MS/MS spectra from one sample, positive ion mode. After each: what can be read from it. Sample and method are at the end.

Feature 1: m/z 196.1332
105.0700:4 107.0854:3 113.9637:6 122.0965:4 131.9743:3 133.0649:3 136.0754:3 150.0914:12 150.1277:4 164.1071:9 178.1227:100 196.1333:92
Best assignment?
Ion formula C11H18NO2+; adduct and structure open. Retention 6.1 min.
Peak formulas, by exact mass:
- 150.0914 C9H12NO+ loss of C2H6O
- 164.1071 C10H14NO+ loss of CH4O
- 178.1227 C11H16NO+ loss of H2O
- 196.1333 C11H18NO2+ precursor

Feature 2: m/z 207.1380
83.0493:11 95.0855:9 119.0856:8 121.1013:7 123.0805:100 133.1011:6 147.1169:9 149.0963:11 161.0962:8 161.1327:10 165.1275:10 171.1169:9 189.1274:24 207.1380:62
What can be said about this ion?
Ion formula C13H19O2+; adduct and structure open. Retention 6.2 min.
Chance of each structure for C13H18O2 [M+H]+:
- 0.08 4-Oxo-b-ionone, CC(=O)C=CC1=C(C)C(=O)CCC1(C)C
- 0.05 3,5,5-trimethyl-4-[(E)-3-oxobut-1-enyl]cyclohex-2-en-1-one, CC(=O)C=CC1C(C)=CC(=O)CC1(C)C
- 0.05 CC1=CCC2(O1)C(C)=CC(=O)CC2(C)C
- 0.82 not listed
Peak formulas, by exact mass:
- 83.0493 C5H7O+ loss of C8H12O
- 95.0855 C7H11+ loss of C6H8O2
- 119.0856 C9H11+ loss of C4H8O2
- 121.1013 C9H13+ loss of C4H6O2
- 123.0805 C8H11O+ loss of C5H8O
- 133.1011 C10H13+ loss of C3H6O2
- 147.1169 C11H15+ loss of C2H4O2
- 149.0963 C10H13O+ loss of C3H6O
- 161.0962 C11H13O+ loss of C2H6O
- 161.1327 C12H17+ loss of CH2O2
- 165.1275 C11H17O+ loss of C2H2O
- 171.1169 C13H15+ loss of 2 H2O
- 189.1274 C13H17O+ loss of H2O
- 207.1380 C13H19O2+ precursor

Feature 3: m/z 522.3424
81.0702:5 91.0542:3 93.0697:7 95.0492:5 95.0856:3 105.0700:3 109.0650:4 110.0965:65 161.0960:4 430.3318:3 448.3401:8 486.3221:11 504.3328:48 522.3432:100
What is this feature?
Ion formula C29H48NO7+; adduct and structure open. Retention 6.7 min.
Peak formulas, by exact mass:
- 81.0702 C6H9+
- 91.0542 C7H7+
- 93.0697 C7H9+
- 95.0492 C6H7O+
- 95.0856 C7H11+
- 105.0700 C8H9+
- 109.0650 C7H9O+
- 110.0965 C7H12N+
- 161.0960 C11H13O+
- 430.3318 C27H44NO3+ loss of C2H4O4
- 486.3221 C29H44NO5+ loss of 2 H2O
- 504.3328 C29H46NO6+ loss of H2O
- 522.3432 C29H48NO7+ precursor

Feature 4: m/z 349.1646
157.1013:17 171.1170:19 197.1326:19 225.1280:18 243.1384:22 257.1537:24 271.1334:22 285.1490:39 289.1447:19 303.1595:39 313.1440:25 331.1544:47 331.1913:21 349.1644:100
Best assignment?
Ion formula C19H25O6+; adduct and structure open. Retention 6.2 min.
Peak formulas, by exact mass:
- 157.1013 C12H13+ loss of C7H12O6
- 171.1170 C13H15+ loss of C6H10O6
- 197.1326 C15H17+ loss of C4H8O6
- 225.1280 C16H17O+ loss of C3H8O5
- 243.1384 C16H19O2+ loss of C3H6O4
- 257.1537 C17H21O2+ loss of C2H4O4
- 271.1334 C17H19O3+ loss of C2H6O3
- 285.1490 C18H21O3+ loss of CH2O2 + H2O
- 289.1447 C17H21O4+ loss of C2H4O2
- 303.1595 C18H23O4+ loss of CH2O2
- 313.1440 C19H21O4+ loss of 2 H2O
- 331.1544 C19H23O5+ loss of H2O
- 349.1644 C19H25O6+ precursor

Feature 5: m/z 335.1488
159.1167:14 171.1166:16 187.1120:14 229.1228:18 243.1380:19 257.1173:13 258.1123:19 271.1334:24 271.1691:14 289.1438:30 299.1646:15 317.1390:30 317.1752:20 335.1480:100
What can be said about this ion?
Ion formula C18H23O6+; adduct and structure open. Retention 6.2 min.
Peak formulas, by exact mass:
- 159.1167 C12H15+ loss of C6H8O6
- 171.1166 C13H15+ loss of C5H8O6
- 187.1120 C13H15O+ loss of C5H8O5
- 229.1228 C15H17O2+ loss of C3H6O4
- 243.1380 C16H19O2+ loss of C2H4O4
- 257.1173 C16H17O3+ loss of C2H6O3
- 271.1334 C17H19O3+ loss of CH2O2 + H2O
- 289.1438 C17H21O4+ loss of CH2O2
- 317.1390 C18H21O5+ loss of H2O
- 335.1480 C18H23O6+ precursor

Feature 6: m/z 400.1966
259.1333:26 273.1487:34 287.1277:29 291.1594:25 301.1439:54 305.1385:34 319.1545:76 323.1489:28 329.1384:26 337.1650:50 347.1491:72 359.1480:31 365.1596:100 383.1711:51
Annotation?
Ion C19H30NO8+, likely [M+NH4]+ of C19H26O8; structure open. Retention 6.0 min.
Peak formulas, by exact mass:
- 259.1333 C16H19O3+ loss of C3H11NO5
- 273.1487 C17H21O3+ loss of C2H9NO5
- 287.1277 C17H19O4+ loss of C2H11NO4
- 291.1594 C17H23O4+ loss of C2H7NO4
- 301.1439 C18H21O4+ loss of CH9NO4
- 305.1385 C17H21O5+ loss of C2H9NO3
- 319.1545 C18H23O5+ loss of CH7NO3
- 323.1489 C17H23O6+ loss of C2H7NO2
- 329.1384 C19H21O5+ loss of H9NO3
- 337.1650 C18H25O6+ loss of CH5NO2
- 347.1491 C19H23O6+ loss of 2 H2O + NH3
- 365.1596 C19H25O7+ loss of H2O + NH3
- 383.1711 C19H27O8+ loss of NH3

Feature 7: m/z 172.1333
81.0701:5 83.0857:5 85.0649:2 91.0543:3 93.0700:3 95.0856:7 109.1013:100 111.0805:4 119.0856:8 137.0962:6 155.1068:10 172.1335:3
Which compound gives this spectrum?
Ion C9H18NO2+, likely [M+NH4]+ of C9H14O2; structure open. Retention 5.8 min.
Peak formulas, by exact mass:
- 81.0701 C6H9+ loss of C3H9NO2
- 83.0857 C6H11+ loss of C3H7NO2
- 95.0856 C7H11+ loss of C2H7NO2
- 109.1013 C8H13+ loss of CH5NO2
- 111.0805 C7H11O+ loss of C2H7NO
- 119.0856 C9H11+ loss of 2 H2O + NH3
- 137.0962 C9H13O+ loss of H2O + NH3
- 155.1068 C9H15O2+ loss of NH3
- 172.1335 C9H18NO2+ precursor

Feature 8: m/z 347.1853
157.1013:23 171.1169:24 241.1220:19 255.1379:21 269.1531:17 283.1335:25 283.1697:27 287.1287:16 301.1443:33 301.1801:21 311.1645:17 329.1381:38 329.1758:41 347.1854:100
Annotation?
Ion formula C20H27O5+; adduct and structure open. Retention 6.5 min.
Peak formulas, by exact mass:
- 157.1013 C12H13+ loss of C8H14O5
- 171.1169 C13H15+ loss of C7H12O5
- 241.1220 C16H17O2+ loss of C4H10O3
- 255.1379 C17H19O2+ loss of C3H8O3
- 269.1531 C18H21O2+ loss of C2H6O3
- 283.1335 C18H19O3+ loss of C2H8O2
- 283.1697 C19H23O2+ loss of CH2O2 + H2O
- 287.1287 C17H19O4+ loss of C3H8O
- 301.1443 C18H21O4+ loss of C2H6O
- 301.1801 C19H25O3+ loss of CH2O2
- 311.1645 C20H23O3+ loss of 2 H2O
- 329.1758 C20H25O4+ loss of H2O
- 347.1854 C20H27O5+ precursor

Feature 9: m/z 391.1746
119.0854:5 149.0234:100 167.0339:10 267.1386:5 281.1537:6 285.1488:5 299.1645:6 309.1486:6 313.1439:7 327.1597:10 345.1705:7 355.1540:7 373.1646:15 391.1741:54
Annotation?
Ion formula C21H27O7+; adduct and structure open. Retention 6.5 min.
Peak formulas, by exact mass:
- 119.0854 C9H11+
- 149.0234 C8H5O3+
- 167.0339 C8H7O4+
- 267.1386 C18H19O2+ loss of C3H8O5
- 281.1537 C19H21O2+ loss of C2H6O5
- 285.1488 C18H21O3+ loss of C3H6O4
- 299.1645 C19H23O3+ loss of C2H4O4
- 309.1486 C20H21O3+ loss of CH6O4
- 313.1439 C19H21O4+ loss of C2H6O3
- 327.1597 C20H23O4+ loss of CH2O2 + H2O
- 345.1705 C20H25O5+ loss of CH2O2
- 355.1540 C21H23O5+ loss of 2 H2O
- 373.1646 C21H25O6+ loss of H2O
- 391.1741 C21H27O7+ precursor

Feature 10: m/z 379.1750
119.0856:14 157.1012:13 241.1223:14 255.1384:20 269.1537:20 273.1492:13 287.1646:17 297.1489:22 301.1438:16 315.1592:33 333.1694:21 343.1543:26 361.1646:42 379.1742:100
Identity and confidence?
Ion C20H27O7+, likely [M+H]+ of C20H26O7; structure open. Retention 6.4 min.
Peak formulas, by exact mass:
- 119.0856 C9H11+
- 157.1012 C12H13+
- 241.1223 C16H17O2+ loss of C4H10O5
- 255.1384 C17H19O2+ loss of C3H8O5
- 269.1537 C18H21O2+ loss of C2H6O5
- 273.1492 C17H21O3+ loss of C3H6O4
- 287.1646 C18H23O3+ loss of C2H4O4
- 297.1489 C19H21O3+ loss of CH6O4
- 301.1438 C18H21O4+ loss of C2H6O3
- 315.1592 C19H23O4+ loss of CH2O2 + H2O
- 333.1694 C19H25O5+ loss of CH2O2
- 343.1543 C20H23O5+ loss of 2 H2O
- 361.1646 C20H25O6+ loss of H2O
- 379.1742 C20H27O7+ precursor

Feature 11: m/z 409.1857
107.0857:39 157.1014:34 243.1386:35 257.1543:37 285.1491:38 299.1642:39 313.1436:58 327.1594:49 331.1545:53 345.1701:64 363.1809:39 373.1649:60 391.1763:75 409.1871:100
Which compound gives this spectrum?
Ion C21H29O8+, likely [M+H]+ of C21H28O8; structure open. Retention 6.4 min.
Peak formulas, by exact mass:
- 107.0857 C8H11+
- 157.1014 C12H13+
- 243.1386 C16H19O2+ loss of C5H10O6
- 257.1543 C17H21O2+ loss of C4H8O6
- 285.1491 C18H21O3+ loss of C3H8O5
- 299.1642 C19H23O3+ loss of C2H6O5
- 313.1436 C19H21O4+ loss of C2H8O4
- 327.1594 C20H23O4+ loss of CH6O4
- 331.1545 C19H23O5+ loss of C2H6O3
- 345.1701 C20H25O5+ loss of CH2O2 + H2O
- 363.1809 C20H27O6+ loss of CH2O2
- 373.1649 C21H25O6+ loss of 2 H2O
- 391.1763 C21H27O7+ loss of H2O
- 409.1871 C21H29O8+ precursor

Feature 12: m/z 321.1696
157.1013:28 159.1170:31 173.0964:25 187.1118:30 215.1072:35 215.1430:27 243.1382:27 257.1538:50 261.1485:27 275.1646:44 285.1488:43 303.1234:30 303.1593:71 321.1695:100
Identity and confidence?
Ion C18H25O5+, likely [M+H]+ of C18H24O5; structure open. Retention 6.6 min.
Peak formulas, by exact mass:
- 157.1013 C12H13+ loss of C6H12O5
- 159.1170 C12H15+ loss of C6H10O5
- 173.0964 C12H13O+ loss of C6H12O4
- 187.1118 C13H15O+ loss of C5H10O4
- 215.1072 C14H15O2+ loss of C4H10O3
- 215.1430 C15H19O+ loss of C3H6O4
- 243.1382 C16H19O2+ loss of C2H6O3
- 257.1538 C17H21O2+ loss of CH2O2 + H2O
- 261.1485 C16H21O3+ loss of C2H4O2
- 275.1646 C17H23O3+ loss of CH2O2
- 285.1488 C18H21O3+ loss of 2 H2O
- 303.1593 C18H23O4+ loss of H2O
- 321.1695 C18H25O5+ precursor

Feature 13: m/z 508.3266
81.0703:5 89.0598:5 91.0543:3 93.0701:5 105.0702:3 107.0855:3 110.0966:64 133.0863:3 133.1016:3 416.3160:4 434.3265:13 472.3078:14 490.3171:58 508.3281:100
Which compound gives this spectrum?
Ion formula C28H46NO7+; adduct and structure open. Retention 6.3 min.
Peak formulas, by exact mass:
- 81.0703 C6H9+
- 91.0543 C7H7+
- 93.0701 C7H9+
- 105.0702 C8H9+
- 107.0855 C8H11+
- 110.0966 C7H12N+
- 133.1016 C10H13+
- 416.3160 C26H42NO3+ loss of C2H4O4
- 434.3265 C26H44NO4+ loss of C2H2O3
- 490.3171 C28H44NO6+ loss of H2O
- 508.3281 C28H46NO7+ precursor

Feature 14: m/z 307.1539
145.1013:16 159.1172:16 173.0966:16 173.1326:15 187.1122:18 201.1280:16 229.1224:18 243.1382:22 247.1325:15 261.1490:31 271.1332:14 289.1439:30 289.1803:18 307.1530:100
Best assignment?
Ion C17H23O5+, likely [M+H]+ of C17H22O5; structure open. Retention 6.4 min.
Peak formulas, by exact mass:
- 145.1013 C11H13+ loss of C6H10O5
- 159.1172 C12H15+ loss of C5H8O5
- 173.0966 C12H13O+ loss of C5H10O4
- 173.1326 C13H17+ loss of C4H6O5
- 187.1122 C13H15O+ loss of C4H8O4
- 201.1280 C14H17O+ loss of C3H6O4
- 229.1224 C15H17O2+ loss of C2H6O3
- 243.1382 C16H19O2+ loss of CH2O2 + H2O
- 247.1325 C15H19O3+ loss of C2H4O2
- 261.1490 C16H21O3+ loss of CH2O2
- 271.1332 C17H19O3+ loss of 2 H2O
- 289.1439 C17H21O4+ loss of H2O
- 307.1530 C17H23O5+ precursor

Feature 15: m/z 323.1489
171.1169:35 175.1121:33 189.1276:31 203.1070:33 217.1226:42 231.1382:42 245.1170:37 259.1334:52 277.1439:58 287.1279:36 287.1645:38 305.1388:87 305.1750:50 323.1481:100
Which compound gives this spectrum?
Ion C17H23O6+, likely [M+H]+ of C17H22O6; structure open. Retention 6.2 min.
Peak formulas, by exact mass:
- 171.1169 C13H15+ loss of C4H8O6
- 175.1121 C12H15O+ loss of C5H8O5
- 189.1276 C13H17O+ loss of C4H6O5
- 203.1070 C13H15O2+ loss of C4H8O4
- 217.1226 C14H17O2+ loss of C3H6O4
- 231.1382 C15H19O2+ loss of C2H4O4
- 245.1170 C15H17O3+ loss of C2H6O3
- 259.1334 C16H19O3+ loss of CH2O2 + H2O
- 277.1439 C16H21O4+ loss of CH2O2
- 287.1279 C17H19O4+ loss of 2 H2O
- 305.1388 C17H21O5+ loss of H2O
- 323.1481 C17H23O6+ precursor

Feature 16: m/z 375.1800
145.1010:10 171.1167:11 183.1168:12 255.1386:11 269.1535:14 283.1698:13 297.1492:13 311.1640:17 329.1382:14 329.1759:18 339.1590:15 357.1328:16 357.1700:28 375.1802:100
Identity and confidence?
Ion formula C21H27O6+; adduct and structure open. Retention 6.5 min.
Peak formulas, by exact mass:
- 145.1010 C11H13+
- 171.1167 C13H15+
- 183.1168 C14H15+ loss of C7H12O6
- 255.1386 C17H19O2+ loss of C4H8O4
- 269.1535 C18H21O2+ loss of C3H6O4
- 283.1698 C19H23O2+ loss of C2H4O4
- 297.1492 C19H21O3+ loss of C2H6O3
- 311.1640 C20H23O3+ loss of CH2O2 + H2O
- 329.1382 C19H21O5+ loss of C2H6O
- 329.1759 C20H25O4+ loss of CH2O2
- 339.1590 C21H23O4+ loss of 2 H2O
- 357.1700 C21H25O5+ loss of H2O
- 375.1802 C21H27O6+ precursor

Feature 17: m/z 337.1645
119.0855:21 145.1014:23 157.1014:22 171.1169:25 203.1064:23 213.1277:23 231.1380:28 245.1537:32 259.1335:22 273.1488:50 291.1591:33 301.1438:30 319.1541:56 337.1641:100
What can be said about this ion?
Ion C18H25O6+, likely [M+H]+ of C18H24O6; structure open. Retention 6.6 min.
Peak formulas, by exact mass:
- 119.0855 C9H11+
- 145.1014 C11H13+ loss of C7H12O6
- 157.1014 C12H13+ loss of C6H12O6
- 171.1169 C13H15+ loss of C5H10O6
- 203.1064 C13H15O2+ loss of C5H10O4
- 213.1277 C15H17O+ loss of C3H8O5
- 231.1380 C15H19O2+ loss of C3H6O4
- 245.1537 C16H21O2+ loss of C2H4O4
- 259.1335 C16H19O3+ loss of C2H6O3
- 273.1488 C17H21O3+ loss of CH2O2 + H2O
- 291.1591 C17H23O4+ loss of CH2O2
- 301.1438 C18H21O4+ loss of 2 H2O
- 319.1541 C18H23O5+ loss of H2O
- 337.1641 C18H25O6+ precursor

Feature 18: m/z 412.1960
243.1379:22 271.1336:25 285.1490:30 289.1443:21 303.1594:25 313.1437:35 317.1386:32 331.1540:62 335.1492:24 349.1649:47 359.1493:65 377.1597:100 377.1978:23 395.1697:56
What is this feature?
Ion C20H30NO8+, likely [M+NH4]+ of C20H26O8; structure open. Retention 6.1 min.
Peak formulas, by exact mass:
- 243.1379 C16H19O2+ loss of C4H11NO6
- 271.1336 C17H19O3+ loss of C3H11NO5
- 285.1490 C18H21O3+ loss of C2H9NO5
- 289.1443 C17H21O4+ loss of C3H9NO4
- 303.1594 C18H23O4+ loss of C2H7NO4
- 313.1437 C19H21O4+ loss of CH9NO4
- 317.1386 C18H21O5+ loss of C2H9NO3
- 331.1540 C19H23O5+ loss of CH7NO3
- 335.1492 C18H23O6+ loss of C2H7NO2
- 349.1649 C19H25O6+ loss of CH5NO2
- 359.1493 C20H23O6+ loss of 2 H2O + NH3
- 377.1597 C20H25O7+ loss of H2O + NH3
- 395.1697 C20H27O8+ loss of NH3

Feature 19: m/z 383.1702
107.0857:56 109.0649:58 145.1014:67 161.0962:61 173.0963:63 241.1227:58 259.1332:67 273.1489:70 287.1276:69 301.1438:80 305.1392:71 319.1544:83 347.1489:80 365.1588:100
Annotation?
Ion C19H27O8+, likely [M+H]+ of C19H26O8; structure open. Retention 6.5 min.
Peak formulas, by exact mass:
- 107.0857 C8H11+
- 109.0649 C7H9O+
- 145.1014 C11H13+
- 161.0962 C11H13O+
- 173.0963 C12H13O+
- 241.1227 C16H17O2+ loss of C3H10O6
- 259.1332 C16H19O3+ loss of C3H8O5
- 273.1489 C17H21O3+ loss of C2H6O5
- 287.1276 C17H19O4+ loss of C2H8O4
- 301.1438 C18H21O4+ loss of CH6O4
- 305.1392 C17H21O5+ loss of C2H6O3
- 319.1544 C18H23O5+ loss of CH2O2 + H2O
- 347.1489 C19H23O6+ loss of 2 H2O
- 365.1588 C19H25O7+ loss of H2O

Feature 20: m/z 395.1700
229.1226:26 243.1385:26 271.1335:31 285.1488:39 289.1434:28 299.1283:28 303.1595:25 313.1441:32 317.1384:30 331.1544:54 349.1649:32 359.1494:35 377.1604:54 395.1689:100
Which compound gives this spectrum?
Ion C20H27O8+, likely [M+H]+ of C20H26O8; structure open. Retention 6.1 min.
Peak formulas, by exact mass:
- 229.1226 C15H17O2+ loss of C5H10O6
- 243.1385 C16H19O2+ loss of C4H8O6
- 271.1335 C17H19O3+ loss of C3H8O5
- 285.1488 C18H21O3+ loss of C2H6O5
- 289.1434 C17H21O4+ loss of C3H6O4
- 299.1283 C18H19O4+ loss of C2H8O4
- 303.1595 C18H23O4+ loss of C2H4O4
- 313.1441 C19H21O4+ loss of CH6O4
- 317.1384 C18H21O5+ loss of C2H6O3
- 331.1544 C19H23O5+ loss of CH2O2 + H2O
- 349.1649 C19H25O6+ loss of CH2O2
- 359.1494 C20H23O6+ loss of 2 H2O
- 377.1604 C20H25O7+ loss of H2O
- 395.1689 C20H27O8+ precursor

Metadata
Source given for the study: environmental samples
MS platform: Q Exactive
Sample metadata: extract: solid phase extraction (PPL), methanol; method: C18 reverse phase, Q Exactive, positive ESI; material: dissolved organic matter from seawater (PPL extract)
Project: Lab ETNP 2017 and 2018
Accession: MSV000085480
